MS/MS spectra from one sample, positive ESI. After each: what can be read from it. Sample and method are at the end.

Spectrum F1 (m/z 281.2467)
# large [20-100%]
175.1483	161.1353	147.1137	137.0968	135.1150	133.1001 [C10H13+ (loss of C8H20O2)]	121.1002 [C9H13+ (loss of C9H20O2)]	119.0839	109.1004 [C8H13+ (loss of C10H20O2)]	109.0657	107.0860 [C8H11+ (loss of C10H22O2)]	105.0690 [C8H9+ (loss of C10H24O2)]	95.0854 [C7H11+ (loss of C11H22O2)]	93.0697 [C7H9+ (loss of C11H24O2)]	91.0533 [C7H7+ (loss of C11H26O2)]	81.0701 [C6H9+]	79.0524
# medium [5-20%]
245.2262 [C18H29+ (loss of 2 H2O)]	219.2113	189.1655	165.1256	149.1307	131.0853 [C10H11+ (loss of C8H22O2)]	123.1167 [C9H15+ (loss of C9H18O2)]	123.0799 [C8H11O+ (loss of C10H22O)]	120.0891	97.1025	97.0655 [C6H9O+ (loss of C12H24O)]
Identity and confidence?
Composition C18H33O2+; not identified further. Likely class: Fatty Acyls. Estimated probability 1.00. RT 6.6 min.

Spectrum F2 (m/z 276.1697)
# large [20-100%]
260.1467	259.1436 [C15H19N2O2+ (loss of NH3)]	231.1460	214.1235	203.0809 [C11H11N2O2+ (loss of C4H11N)]	186.1272 [C13H16N+ (loss of C2H6N2O2)]	175.0863 [C10H11N2O+ (loss of C5H11NO)]	120.0801 [C8H10N+ (loss of C7H12N2O2)]	113.0348 [C4H5N2O2+ (loss of C11H17N)]	91.0546 [C7H7+ (loss of C8H15N3O2)]
# medium [5-20%]
276.1709 [precursor]	232.1506	213.1423	187.1274	186.0929	184.0736	181.0953	176.0907	168.0912	147.0941	146.0943	144.0810 [C10H10N+ (loss of C5H12N2O2)]	143.0860 [C11H11+ (loss of C4H11N3O2)]	130.0613 [C4H8N3O2+ (loss of C11H14)]	121.0815	112.0764 [C6H10NO+ (loss of C9H12N2O)]	94.0663	84.0832
What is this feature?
Composition C15H22N3O2+; not identified further. Likely class: Carboxylic acids and derivatives. Estimated probability 1.00. RT 0.6 min.
Possible structures for C15H21N3O2 [M+H]+ (probability): 3-(4-aminobutyl)-6-benzylpiperazine-2,5-dione, NCCCCC1NC(=O)C(Cc2ccccc2)NC1=O: 0.17; CC(C)(N)CC1NC(=O)C(Cc2ccccc2)NC1=O (in silico): 0.03; not listed: 0.80

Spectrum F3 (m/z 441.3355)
# large [20-100%]
423.3247 [C29H43O2+ (loss of H2O)]	273.1866	245.1539 [C16H21O2+ (loss of C13H24O)]	233.1508	231.1377 [C15H19O2+]	219.1367 [C14H19O2+]	203.1764	201.1618	199.1479 [C15H19+]	191.1792 [C14H23+]	189.1642 [C14H21+]	187.1466 [C14H19+]	185.1341	177.1654	175.1481 [C13H19+]	173.1316 [C13H17+]	163.1489	161.1325 [C12H17+]	159.1167 [C12H15+]	149.1313 [C11H17+]	147.1151	145.1005 [C11H13+]	135.1172 [C10H15+]	133.1006 [C10H13+]	121.1006 [C9H13+]	119.0859 [C9H11+]	109.1004 [C8H13+]	107.0837
Annotation?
Composition C29H45O3+; not identified further. Estimated probability 1.00. RT 6.3 min.

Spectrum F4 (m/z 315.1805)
# large [20-100%]
251.1280 [C15H15N4+ (loss of C2H8O2)]	236.1062 [C16H14NO+ (loss of CH9N3O)]	198.0864	197.0812 [C11H9N4+ (loss of C6H14O2)]
# medium [5-20%]
271.1027	270.1483	269.1388 [C15H17N4O+ (loss of C2H6O)]	253.1115	252.1389	237.1124	216.0991	215.9830	205.0353	201.0379	195.1213	164.0688	158.0592 [C10H8NO+ (loss of C7H15N3O)]	149.1064 [C9H13N2+ (loss of C8H10N2O2)]	149.0559	138.0582	136.1110 [C9H14N+ (loss of C8H9N3O2)]	120.0792	105.0318 [C5H3N3+•]
# small [0-5%]
313.1691	157.1388	150.0601	132.1058	109.0758 [C6H9N2+]
Best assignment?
Best structure, with high confidence: Resiquimod, CCOCc1nc2c(=N)[nH]c3ccccc3c2n1CC(C)(C)O (C17H22N4O2, [M+H]+). Estimated probability 1.00. RT 3.3 min.
Possible structures for C17H22N4O2 [M+H]+ (probability): Resiquimod, CCOCc1nc2c(=N)[nH]c3ccccc3c2n1CC(C)(C)O: 1.00; not listed: 0.00

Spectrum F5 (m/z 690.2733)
# large [20-100%]
342.1472	318.1472	292.1696	254.0924	211.0851	157.0748 [C10H9N2+]
# medium [5-20%]
690.2811	673.2636	672.2635 [C37H32F2N9O2+ (loss of H2O)]	541.1653 [C33H22FN4O3+ (loss of C4H12FN5)]	510.2140	399.1058	379.1222	334.0974	325.1192	275.1409	270.0718	255.1011	241.1530	228.1118	226.0957	213.0662 [C9H10FN2O3+]	212.0904	195.1501 [C8H20FN2O2+]	185.0723	183.0904	181.0634	159.0910 [C10H11N2+]
Annotation?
Formula C37H33F2N9O3 ([M+H]+), rings plus double bonds: 25. No structure assigned. RT 3.7 min.

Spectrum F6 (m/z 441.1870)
# large [20-100%]
186.0767	168.0645 [C8H10NO3+]	166.0852 [C9H12NO2+]	144.0647 [C6H10NO3+]	138.0542 [C7H8NO2+]	120.0806 [C8H10N+]
# medium [5-20%]
277.1115	276.1062 [C11H18NO7+ (loss of C9H11NO2)]	175.0857 [C10H11N2O+]	139.0566	126.0539 [C6H8NO2+]
# small [0-5%]
279.0967	278.1100	225.0728	219.0747	187.0792	168.1011	158.0625	149.0562	146.0598	145.0700	140.0632	127.0353	121.0836	109.0252	103.0549	98.0585	96.0467
Identity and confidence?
C20H29N2O9+; most likely C20H28N2O9 as [M+H]+. No structure assigned. Estimated probability 0.98. RT 0.5 min.

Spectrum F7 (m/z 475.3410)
# large [20-100%]
439.3173	231.1373 [C15H19O2+]	219.1770	217.1583 [C15H21O+]	215.1789 [C16H23+]	207.1732 [C14H23O+]	207.1376 [C13H19O2+]	203.1783 [C15H23+]	201.1625 [C15H21+]	199.1471 [C15H19+]	191.1433 [C13H19O+]	189.1635 [C14H21+]	187.1493	185.1335	177.1621	177.1257	175.1470 [C13H19+]	173.1320 [C13H17+]	161.1332	159.1163 [C12H15+]	149.1324 [C11H17+]	147.1179	145.0989	133.1022	121.1006 [C9H13+]	119.0854 [C9H11+]	107.0848 [C8H11+]	105.0687 [C8H9+]
What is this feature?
Composition C29H47O5+; not identified further. Estimated probability 0.95. RT 5.0 min.

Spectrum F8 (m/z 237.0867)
# large [20-100%]
146.0600 [C9H8NO+ (loss of C2H5NO3)]	128.0485 [C9H6N+ (loss of C2H7NO4)]
# medium [5-20%]
147.0633	132.0435 [C8H6NO+ (loss of C3H7NO3)]	130.0647 [C9H8N+ (loss of C2H5NO4)]	118.0648 [C8H8N+ (loss of C3H5NO4)]	91.0542 [C7H7+ (loss of C4H6N2O4)]
# small [0-5%]
191.1162	175.0841	174.0560	173.0703 [C10H9N2O+ (loss of CH2O2 + H2O)]	172.0352	158.0577	156.0470	155.0588	148.0662	148.0367	136.0733	136.0394	135.0900	133.0464	131.0663	129.0531	128.1034	123.0521	104.0490
Identity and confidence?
C11H13N2O4+; most likely C11H12N2O4 as [M+H]+. No structure assigned. Estimated probability 0.97. RT 0.4 min.
Possible structures for C11H12N2O4 [M+H]+ (probability): 3-(3-hydroxy-2-oxo-2,3-dihydro-1H-indol-3-yl)-alanine, NC(CC1(O)C(=O)Nc2ccccc21)C(=O)O: 0.31; O=C(O)C1CC2c3ccccc3N(O)C2(O)N1: 0.11; 2-amino-3-(3,4-dihydroxyindol-3-yl)propanoic acid, NC(CC1(O)C=Nc2cccc(O)c21)C(=O)O: 0.04; not listed: 0.54

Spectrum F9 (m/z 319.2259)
# large [20-100%]
123.0798 [C8H11O+ (loss of C12H20O2)]	107.0494 [C7H7O+]	105.0691 [C8H9+]
# medium [5-20%]
301.2150 [C20H29O2+ (loss of H2O)]	217.1561	195.1200	177.1300	173.1292	171.1154 [C13H15+ (loss of C7H16O3)]	161.0939	157.0998 [C12H13+ (loss of C8H18O3)]	149.0929	147.1150	143.0823	142.0804	135.1145	133.0978	133.0663	131.0836	124.0830	121.0639 [C8H9O+ (loss of C12H22O2)]	117.0721	108.0517	107.0846 [C8H11+]	97.0646 [C6H9O+]	95.0500	93.0697 [C7H9+]	91.0533 [C7H7+]
What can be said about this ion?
Composition C20H31O3+; not identified further. Estimated probability 1.00. RT 7.0 min.

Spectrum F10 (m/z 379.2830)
# large [20-100%]
123.0433 [C7H7O2+]
# medium [5-20%]
361.2671	359.3372	339.2217	335.1735	231.0634	217.0188	215.0347	205.0184	189.0137	170.9904	149.1065	149.0604	145.0989	124.0578	111.0405	91.0518
# small [0-5%]
377.2455	360.2901	337.2003	337.1786	233.0835	207.0277	192.1091	173.0116	168.9788	166.0794	140.9212
Which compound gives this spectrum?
Composition C23H39O4+; not identified further. Estimated probability 0.92. RT 7.1 min.

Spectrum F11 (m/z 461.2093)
# large [20-100%]
242.0996 [C9H17NNaO5+]
# medium [5-20%]
243.1043	242.1845
# small [0-5%]
287.0947	269.0822	244.0868	243.1863	227.0164	226.1636	225.1594	225.0861	224.0944	204.0316	183.0348	175.1210	153.0544	147.1165	130.0885	113.1043	112.0384
Which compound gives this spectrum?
Composition C18H34N2NaO10+; not identified further. Estimated probability 0.97. RT 0.6 min.

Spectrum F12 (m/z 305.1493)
# large [20-100%]
219.0764 [C11H11N2O3+ (loss of C5H10O)]	186.1268 [C13H16N+ (loss of C3H5NO4)]	175.0855 [C10H11N2O+ (loss of C6H10O3)]	174.0532	158.0600 [C10H8NO+ (loss of C6H13NO3)]	157.0759 [C10H9N2+ (loss of C6H12O4)]	132.0441 [C8H6NO+ (loss of C8H15NO3)]	130.0649 [C9H8N+ (loss of C7H13NO4)]
# medium [5-20%]
243.1470	226.1200	203.0807 [C11H11N2O2+ (loss of C5H10O2)]	202.0491 [C11H8NO3+ (loss of C5H13NO)]	201.0629	200.1050	199.1298	198.1286	186.0778 [C11H10N2O+•]	185.0733	173.0708 [C10H9N2O+ (loss of C6H12O3)]	172.1101	171.1021	169.0779	159.0603	156.0435 [C10H6NO+ (loss of C6H15NO3)]	146.0599 [C9H8NO+ (loss of C7H13NO3)]	144.0792	133.0478	131.0665
What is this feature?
C16H21N2O4+; most likely C16H20N2O4 as [M+H]+. No structure assigned. Estimated probability 0.90. RT 4.0 min.

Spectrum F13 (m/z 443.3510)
# large [20-100%]
425.3394 [C29H45O2+ (loss of H2O)]	407.3294 [C29H43O+ (loss of 2 H2O)]	245.1909	227.1775	219.1733 [C15H23O+]	217.1555	215.1816	213.1633 [C16H21+]	205.1586 [C14H21O+]	203.1785 [C15H23+]	201.1642	199.1420	189.1635 [C14H21+]	187.1486	175.1472 [C13H19+]	173.1325 [C13H17+]	163.1503	161.1320 [C12H17+]	159.1163 [C12H15+]	149.1309	147.1163 [C11H15+]	135.1149	133.1000 [C10H13+]	121.1007 [C9H13+]	119.0854 [C9H11+]	109.1011 [C8H13+]	107.0869	105.0694 [C8H9+]
Identity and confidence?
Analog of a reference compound (C=C(C)C1CCC2(C(=O)O)CCC3(C)C(CCC4C5(C)CCC(=O)C(C)(C)C5C(O)CC43C)C12); mass difference -27.9949, -CO. So [M+H]+ of C29H46O3. The formula is firmer than the structure. RT 7.5 min.

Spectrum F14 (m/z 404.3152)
# large [20-100%]
402.3028	287.2338	269.2253 [C20H29+ (loss of C5H13NO3)]	203.1774	199.1485 [C15H19+]	189.1630 [C14H21+]	185.1321 [C14H17+]	175.1464	173.1327 [C13H17+]	171.1157 [C13H15+]	161.1336	157.0993	147.1163 [C11H15+]	145.1024	143.0845 [C11H11+]	133.1005 [C10H13+]	131.0843 [C10H11+]	121.1000 [C9H13+]	120.0815	119.0847 [C9H11+]	118.0855 [C5H12NO2+]	117.0695 [C9H9+]	107.0854 [C8H11+]	105.0703 [C8H9+]	93.0695 [C7H9+]	91.0551
# medium [5-20%]
245.2258 [C18H29+ (loss of C7H13NO3)]	135.1157 [C10H15+]
Best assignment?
C25H42NO3+; most likely C25H41NO3 as [M+H]+. No structure assigned. Estimated probability 0.97. RT 7.7 min.

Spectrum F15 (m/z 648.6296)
# large [20-100%]
264.2677 [C18H34N+]
# medium [5-20%]
282.2790 [C18H36NO+]	265.2708	252.2694
# small [0-5%]
631.6339	630.6180 [C42H80NO2+ (loss of H2O)]	627.0724	513.3959	446.8450	426.2033	378.9316	342.3243	337.1658	323.1245	314.9497	284.8107	262.8888	253.2711	203.0244	168.9010	164.8880	144.0782	134.0224	130.0022	126.0571	109.0959
What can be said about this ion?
Fragments are those of a ceramide. Mass fits Cer 18:1;O2/24:1, C42H81NO3, as [M+H]+. RT 10.6 min.

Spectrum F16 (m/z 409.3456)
# large [20-100%]
409.3454 [precursor]	391.3334 [C29H43+ (loss of H2O)]	203.1786 [C15H23+]	201.1631 [C15H21+]	187.1482 [C14H19+]	159.1172 [C12H15+]	145.1014 [C11H13+]	133.0993
# medium [5-20%]
269.2292	241.1969	227.1755	215.1779 [C16H23+ (loss of C13H22O)]	191.1719	189.1631 [C14H21+]	177.1645	175.1468 [C13H19+]	173.1313 [C13H17+]	171.1160 [C13H15+]	163.1481 [C12H19+]	161.1306	157.1000 [C12H13+]	149.1331	147.1158 [C11H15+]	135.1180	121.1047	119.0868	109.0995	107.0884
Annotation?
Composition C29H45O+; not identified further. Estimated probability 0.99. RT 7.3 min.

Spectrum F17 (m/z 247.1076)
# large [20-100%]
158.0593 [C10H8NO+ (loss of C3H7NO2)]	132.0438 [C8H6NO+ (loss of C5H9NO2)]	130.0646 [C9H8N+ (loss of C4H7NO3)]
# medium [5-20%]
230.1061	218.0996	217.0960 [C12H13N2O2+ (loss of CH2O)]	215.0806 [C12H11N2O2+ (loss of CH4O)]	202.1039	201.1028	199.0858 [C12H11N2O+ (loss of CH4O2)]	190.0730	184.0748 [C12H10NO+ (loss of CH5NO2)]	182.0587 [C12H8NO+ (loss of CH7NO2)]	175.0860 [C10H11N2O+ (loss of C3H4O2)]	172.0781	167.0269	160.0756 [C10H10NO+ (loss of C3H5NO2)]	146.0588 [C9H8NO+ (loss of C4H7NO2)]	132.0804 [C9H10N+ (loss of C4H5NO3)]	131.0694	130.0326	129.0743	120.0804 [C8H10N+ (loss of C5H5NO3)]	118.0615	117.0564	114.0673	110.0276	103.0552
What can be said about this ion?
C13H15N2O3+; most likely C13H14N2O3 as [M+H]+. No structure assigned. Estimated probability 0.96. RT 0.9 min.

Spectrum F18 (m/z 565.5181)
# large [20-100%]
265.2512 [C18H33O+]	247.2406 [C18H31+]	139.1096	135.1158 [C10H15+]	121.1005 [C9H13+]	95.0851 [C7H11+]
# medium [5-20%]
529.4993	283.2639	266.2570	248.2410	205.1913	191.1794 [C14H23+]	181.1545	177.1618	167.1434 [C11H19O+]	165.1636 [C12H21+]	163.1484 [C12H19+]	153.1267 [C10H17O+]	151.1519	149.1320 [C11H17+]	147.1168 [C11H15+]	137.1306	136.1221	125.0932	109.1018 [C8H13+]	108.0895	97.1016 [C7H13+]	93.0714
What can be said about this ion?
Composition C36H69O4+; not identified further. Likely class: Fatty Acyls. Estimated probability 1.00. RT 8.4 min.

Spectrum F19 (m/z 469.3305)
# large [20-100%]
233.1537 [C15H21O2+]	219.1379 [C14H19O2+]	203.1796 [C15H23+]	197.1176 [C11H17O3+]	191.1768	187.1462	173.1312 [C13H17+]	161.1315 [C12H17+]
# medium [5-20%]
469.3270 [precursor]	217.1947 [C16H25+]	205.1923	198.1212	196.1113	191.1431 [C13H19O+]	189.1634 [C14H21+]	175.1464	174.1355	163.1477 [C12H19+]	159.1152	149.1333	147.1167 [C11H15+]	145.1004 [C11H13+]	135.1165 [C10H15+]	133.0990	121.0998	119.0853 [C9H11+]	109.1016 [C8H13+]	107.0858 [C8H11+]
Identity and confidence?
Composition C30H45O4+; not identified further. Estimated probability 0.99. RT 5.7 min.

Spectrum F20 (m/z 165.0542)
# large [20-100%]
123.0438 [C7H7O2+ (loss of C2H2O)]	119.0488 [C8H7O+ (loss of CH2O2)]	95.0487 [C6H7O+ (loss of C3H2O2)]	91.0540 [C7H7+ (loss of C2H2O3)]
# medium [5-20%]
120.0575	96.0527	94.0417	78.0456	77.0407
# small [0-5%]
149.0659	149.0286	137.0603	127.0466	125.0468	124.0480	121.0760	121.0631	121.0389	120.0827	110.0834	110.0594	109.0645	104.0582	103.0484	102.0480	93.0657	92.0528
What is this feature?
Composition C9H9O3+; not identified further. Estimated probability 1.00. RT 0.3 min.

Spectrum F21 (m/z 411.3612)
# large [20-100%]
411.3616 [precursor]	393.3498 [C29H45+ (loss of H2O)]	257.2269	243.2104	229.1959	217.1949 [C16H25+ (loss of C13H22O)]	215.1792 [C16H23+ (loss of C13H24O)]	203.1789 [C15H23+]	201.1626 [C15H21+]	191.1781 [C14H23+]	189.1625 [C14H21+]	187.1475 [C14H19+]	177.1633 [C13H21+]	175.1477 [C13H19+]	173.1316 [C13H17+]	163.1473 [C12H19+]	161.1317 [C12H17+]	159.1153	149.1325 [C11H17+]	147.1163 [C11H15+]	135.1157 [C10H15+]	133.1008 [C10H13+]	123.1159 [C9H15+]	121.1004 [C9H13+]	119.0848 [C9H11+]	109.1013 [C8H13+]	107.0853 [C8H11+]	95.0859 [C7H11+]
What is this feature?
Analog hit: Soyaspongenol C | CC1(C)C=CC2(C)CCC3(C)C(=CCC4C5(C)CCC(O)C(C)(CO)C5CCC43C)C2C1 | [M+H]+ | delta -30.0106 | -CH2O. Formula C29H46O, [M+H]+. The scaffold is a hypothesis. RT 8.1 min.

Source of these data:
Organism or sample type: Mus musculus
Instrument: impact
Material: caecum tissue
Health: healthy
Method: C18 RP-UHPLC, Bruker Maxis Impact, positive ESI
Extract: methanol-water (1:1)
Dataset: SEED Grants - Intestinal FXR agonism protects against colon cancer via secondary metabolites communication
Keywords: SEED Grants, Mouse, GNPS, Metabolomics
MassIVE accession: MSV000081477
